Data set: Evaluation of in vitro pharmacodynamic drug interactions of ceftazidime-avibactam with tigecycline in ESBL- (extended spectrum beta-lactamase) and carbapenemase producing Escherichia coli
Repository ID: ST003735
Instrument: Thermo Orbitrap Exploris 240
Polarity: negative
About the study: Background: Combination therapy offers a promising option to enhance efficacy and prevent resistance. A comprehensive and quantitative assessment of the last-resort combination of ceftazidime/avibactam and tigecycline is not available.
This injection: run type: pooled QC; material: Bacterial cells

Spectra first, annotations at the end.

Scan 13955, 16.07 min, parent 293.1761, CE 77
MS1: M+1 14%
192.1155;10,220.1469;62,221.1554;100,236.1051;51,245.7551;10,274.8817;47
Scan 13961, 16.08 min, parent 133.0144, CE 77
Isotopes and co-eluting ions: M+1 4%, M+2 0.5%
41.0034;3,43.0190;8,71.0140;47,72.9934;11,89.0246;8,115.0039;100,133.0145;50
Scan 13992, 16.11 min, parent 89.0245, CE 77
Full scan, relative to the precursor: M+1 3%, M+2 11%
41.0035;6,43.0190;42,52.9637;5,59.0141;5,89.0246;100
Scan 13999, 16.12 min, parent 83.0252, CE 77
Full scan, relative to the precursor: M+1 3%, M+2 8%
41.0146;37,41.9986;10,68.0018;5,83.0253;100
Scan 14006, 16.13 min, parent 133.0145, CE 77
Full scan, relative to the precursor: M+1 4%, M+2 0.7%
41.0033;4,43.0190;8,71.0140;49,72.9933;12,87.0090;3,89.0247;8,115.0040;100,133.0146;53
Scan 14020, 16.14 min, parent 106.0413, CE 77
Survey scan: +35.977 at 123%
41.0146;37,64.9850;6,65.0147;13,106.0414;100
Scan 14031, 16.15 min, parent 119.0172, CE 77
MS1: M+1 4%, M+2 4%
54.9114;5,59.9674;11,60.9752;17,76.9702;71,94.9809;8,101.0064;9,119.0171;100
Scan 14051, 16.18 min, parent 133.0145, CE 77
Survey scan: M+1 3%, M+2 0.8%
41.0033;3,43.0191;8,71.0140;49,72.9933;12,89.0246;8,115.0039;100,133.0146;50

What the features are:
13955 (293.1761): Precursor ion composition C17H25O4-; no structure assigned.
Assigned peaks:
  m/z 236.1051 C13H16O4-•
  m/z 221.1554 C14H21O2-
  m/z 220.1469 C14H20O2-•
13961 (133.0144): C4H6O5, seen as [M-H]-. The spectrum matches Malic acid, C(C(=O)O)C(O)C(=O)O (MSI level 2).
Assigned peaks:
  m/z 133.0145 C4H5O5- precursor
  m/z 115.0039 C4H3O4-
  m/z 89.0246 C3H5O3-
  m/z 72.9934 C2HO3-
  m/z 71.0140 C3H3O2-
  m/z 43.0190 C2H3O-
  m/z 41.0034 C2HO-
13992 (89.0245): Ion formula C3H5O3-; adduct and structure open.
Assigned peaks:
  m/z 89.0246 C3H5O3- precursor
  m/z 59.0141 C2H3O2-
  m/z 43.0190 C2H3O-
  m/z 41.0035 C2HO-
13999 (83.0252): Ion C3H3N2O-, likely [M-H]- of C3H4N2O; structure open. Estimated probability 0.99.
Assigned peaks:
  m/z 83.0253 C3H3N2O- precursor
  m/z 68.0018 C2N2O-•
  m/z 41.9986 CNO-
Structure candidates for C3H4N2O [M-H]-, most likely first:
  N-cyanoacetamide, CC(=O)NC#N: 37%
  none of these: 63%
14006 (133.0145): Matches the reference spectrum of Malic acid. Formula C4H6O5, ion [M-H]-, structure O=C(O)CC(O)C(=O)O.
Assigned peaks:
  m/z 133.0146 C4H5O5- precursor
  m/z 115.0040 C4H3O4-
  m/z 89.0247 C3H5O3-
  m/z 87.0090 C3H3O3-
  m/z 72.9933 C2HO3-
  m/z 71.0140 C3H3O2-
  m/z 43.0190 C2H3O-
  m/z 41.0033 C2HO-
14020 (106.0413): Ion C5H4N3-, likely [M-H]- of C5H5N3; structure open.
Assigned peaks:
  m/z 106.0414 C5H4N3- precursor
  m/z 65.0147 C3HN2-
14031 (119.0172): Best ion formula, uncertain: C4H7O2S-.
Assigned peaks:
  m/z 119.0171 C4H7O2S- precursor
  m/z 101.0064 C4H5OS-
  m/z 76.9702 CHO2S-
  m/z 60.9752 CHOS-
14051 (133.0145): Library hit: Malic acid; C4H6O5; [M-H]-; O=C(O)CC(O)C(=O)O.
Assigned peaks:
  m/z 133.0146 C4H5O5- precursor
  m/z 115.0039 C4H3O4-
  m/z 89.0246 C3H5O3-
  m/z 72.9933 C2HO3-
  m/z 71.0140 C3H3O2-
  m/z 43.0191 C2H3O-
  m/z 41.0033 C2HO-
